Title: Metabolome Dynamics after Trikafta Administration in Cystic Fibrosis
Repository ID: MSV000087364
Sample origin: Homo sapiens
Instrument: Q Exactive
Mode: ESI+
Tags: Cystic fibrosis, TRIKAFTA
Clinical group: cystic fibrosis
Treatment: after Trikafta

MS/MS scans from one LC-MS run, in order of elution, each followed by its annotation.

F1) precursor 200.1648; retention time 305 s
(81.0699, 100%) (C6H9+)
(95.0854, 89%) (C7H11+)
(67.0542, 47%) (C5H7+)
(85.0650, 33%) (C5H9O+)
(128.9510, 30%)
(147.1168, 25%) (C11H15+)
(165.1272, 24%) (C11H17O+)
(69.0699, 23%) (C5H9+)
(146.9613, 21%)
(183.1381, 21%) (C11H19O2+)
(91.0542, 14%) (C7H7+)
(55.9347, 14%)
(135.9455, 14%)
(71.0492, 13%) (C4H7O+)
Assignment: The ion is C11H22NO2+.

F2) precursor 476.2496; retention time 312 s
(83.0491, 100%) (C5H7O+)
(95.0491, 26%) (C6H7O+)
(219.1379, 25%) (C14H19O2+)
(117.0702, 17%) (C9H9+)
(81.0699, 11%) (C6H9+)
(91.0541, 10%) (C7H7+)
(131.0856, 10%) (C10H11+)
(79.0542, 8%) (C6H7+)
(119.0854, 8%) (C9H11+)
(339.1806, 8%) (C18H27O6+)
(55.0546, 8%) (C4H7+)
(121.0648, 7%) (C8H9O+)
(143.0849, 7%) (C11H11+)
(123.0808, 7%) (C8H11O+)
Assignment: C22H38NO10+; most likely C22H34O10 as [M+NH4]+. No structure assigned.

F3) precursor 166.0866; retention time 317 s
(120.0809, 100%) (C8H10N+)
(166.0862, 65%) (C9H12NO2+ (precursor))
(151.0628, 20%) (C8H9NO2+•)
(123.0676, 12%) (C7H9NO+•)
(103.0539, 9%) (C8H7+)
(72.0944, 6%)
(161.9332, 5%)
(57.0317, 5%)
(95.0734, 5%)
(78.8892, 5%)
(81.8727, 5%)
Assignment: C9H12NO2+; most likely C9H11NO2 as [M+H]+. No structure assigned.
Chance of each structure for C9H11NO2 [M+H]+: Phenylalanine, NC(Cc1ccccc1)C(=O)O (48%); other (52%)

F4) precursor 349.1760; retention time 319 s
(142.0863, 100%) (C7H12NO2+)
(120.0808, 97%) (C8H10N+)
(349.1750, 64%) (C18H25N2O5+ (precursor))
(72.0808, 53%) (C4H10N+)
(82.0650, 50%) (C5H8N+)
(200.0706, 44%) (C12H10NO2+)
(289.1542, 42%) (C16H21N2O3+)
(96.0808, 32%) (C6H10N+)
(121.0648, 28%) (C8H9O+)
(55.0546, 24%) (C4H7+)
(124.0757, 24%) (C7H10NO+)
(260.0917, 21%) (C14H14NO4+)
(180.1010, 19%) (C10H14NO2+)
(331.1649, 18%) (C18H23N2O4+)
Assignment: C18H25N2O5+; most likely C18H24N2O5 as [M+H]+. No structure assigned.
Chance of each structure for C18H24N2O5 [M+H]+: C=C(C)CNC(CC(=O)O)C(=O)NC(Cc1ccccc1)C(=O)OC (in silico) (6%); CCC=CNC(CC(=O)O)C(=O)NC(Cc1ccccc1)C(=O)OC (in silico) (5%); other (89%)

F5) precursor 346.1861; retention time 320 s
(149.0960, 100%) (C10H13O+)
(131.0855, 79%) (C10H11+)
(91.0542, 29%) (C7H7+)
(95.0493, 27%) (C6H7O+)
(107.0852, 25%) (C8H11+)
(67.0542, 20%) (C5H7+)
(269.1378, 16%) (C14H21O5+)
(209.1168, 16%) (C12H17O3+)
(105.0698, 12%) (C8H9+)
(79.0543, 10%) (C6H7+)
(71.0489, 8%) (C4H7O+)
(93.0695, 6%) (C7H9+)
(321.2651, 6%)
(121.1010, 6%) (C9H13+)
Assignment: C16H28NO7+; most likely C16H24O7 as [M+NH4]+. No structure assigned.

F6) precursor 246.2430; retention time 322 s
(246.2425, 100%) (C14H32NO2+ (precursor))
(88.0756, 16%)
(70.0652, 10%)
(106.0861, 9%)
(228.2326, 7%) (C14H30NO+)
(57.0701, 5%) (C4H9+)
(85.1009, 3%) (C6H13+)
(71.0852, 3%) (C5H11+)
Assignment: The ion is C14H32NO2+.

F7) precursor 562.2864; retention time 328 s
(83.0491, 100%) (C5H7O+)
(95.0492, 24%) (C6H7O+)
(245.1525, 20%)
(143.0856, 11%) (C11H11+)
(91.0542, 8%) (C7H7+)
(131.0856, 8%) (C10H11+)
(117.0696, 7%) (C9H9+)
(227.1429, 7%) (C16H19O+)
(79.0543, 6%) (C6H7+)
(365.1954, 6%) (C20H29O6+)
(305.1740, 6%) (C18H25O4+)
(129.0701, 6%) (C10H9+)
(105.0701, 5%) (C8H9+)
(143.0701, 5%) (C7H11O3+)
Assignment: C26H44NO12+; most likely C26H40O12 as [M+NH4]+. No structure assigned.

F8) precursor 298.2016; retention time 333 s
(83.0855, 100%) (C6H11+)
(298.2010, 88%) (C16H28NO4+ (precursor))
(57.0701, 19%) (C4H9+)
(139.1481, 17%) (C10H19+)
(55.0544, 17%) (C4H7+)
(97.1012, 13%) (C7H13+)
(69.0700, 12%) (C5H9+)
(81.0698, 8%) (C6H9+)
(87.0438, 5%) (C4H7O2+)
(57.0337, 3%)
Assignment: The ion is C16H28NO4+.

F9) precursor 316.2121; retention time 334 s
(83.0855, 100%) (C6H11+)
(298.2011, 51%) (C16H28NO4+)
(139.1480, 26%) (C10H19+)
(69.0699, 21%) (C5H9+)
(57.0701, 20%) (C4H9+)
(55.0545, 17%) (C4H7+)
(97.1011, 16%) (C7H13+)
(81.0699, 14%) (C6H9+)
(203.1277, 10%) (C10H19O4+)
(121.1012, 6%) (C9H13+)
(139.1121, 6%) (C9H15O+)
(241.1782, 5%)
(204.1315, 5%)
(259.1916, 4%)
Assignment: The ion is C16H30NO5+.

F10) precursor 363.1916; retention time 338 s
(120.0808, 100%) (C8H10N+)
(363.1911, 95%) (C19H27N2O5+ (precursor))
(156.1020, 62%) (C8H14NO2+)
(86.0964, 61%) (C5H12N+)
(303.1698, 51%) (C17H23N2O3+)
(200.0706, 48%) (C12H10NO2+)
(96.0807, 43%) (C6H10N+)
(345.1806, 30%) (C19H25N2O4+)
(69.0700, 27%) (C5H9+)
(121.0648, 27%) (C8H9O+)
(260.0913, 25%) (C14H14NO4+)
(248.1642, 24%) (C15H22NO2+)
(73.0285, 24%) (C3H5O2+)
(138.0916, 21%) (C8H12NO+)
Assignment: The ion is C19H27N2O5+.

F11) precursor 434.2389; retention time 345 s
(119.0856, 100%) (C9H11+)
(91.0543, 47%) (C7H7+)
(159.1164, 44%) (C12H15+)
(177.1272, 36%) (C12H17O+)
(237.1481, 24%) (C14H21O3+)
(297.1685, 17%)
(117.0699, 13%) (C9H9+)
(131.0860, 11%) (C10H11+)
(57.0702, 8%) (C4H9+)
(135.1166, 8%) (C10H15+)
(71.0857, 8%) (C5H11+)
(133.1015, 7%) (C10H13+)
(203.7846, 7%)
(85.0647, 6%) (C5H9O+)
Assignment: C20H36NO9+; most likely C20H32O9 as [M+NH4]+. No structure assigned.

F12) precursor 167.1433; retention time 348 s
(83.0855, 100%) (C6H11+)
(55.0545, 44%) (C4H7+)
(69.0699, 31%) (C5H9+)
(57.0702, 22%) (C4H9+)
(97.1013, 12%) (C7H13+)
(84.9596, 3%)
Assignment: The ion is C11H19O+.
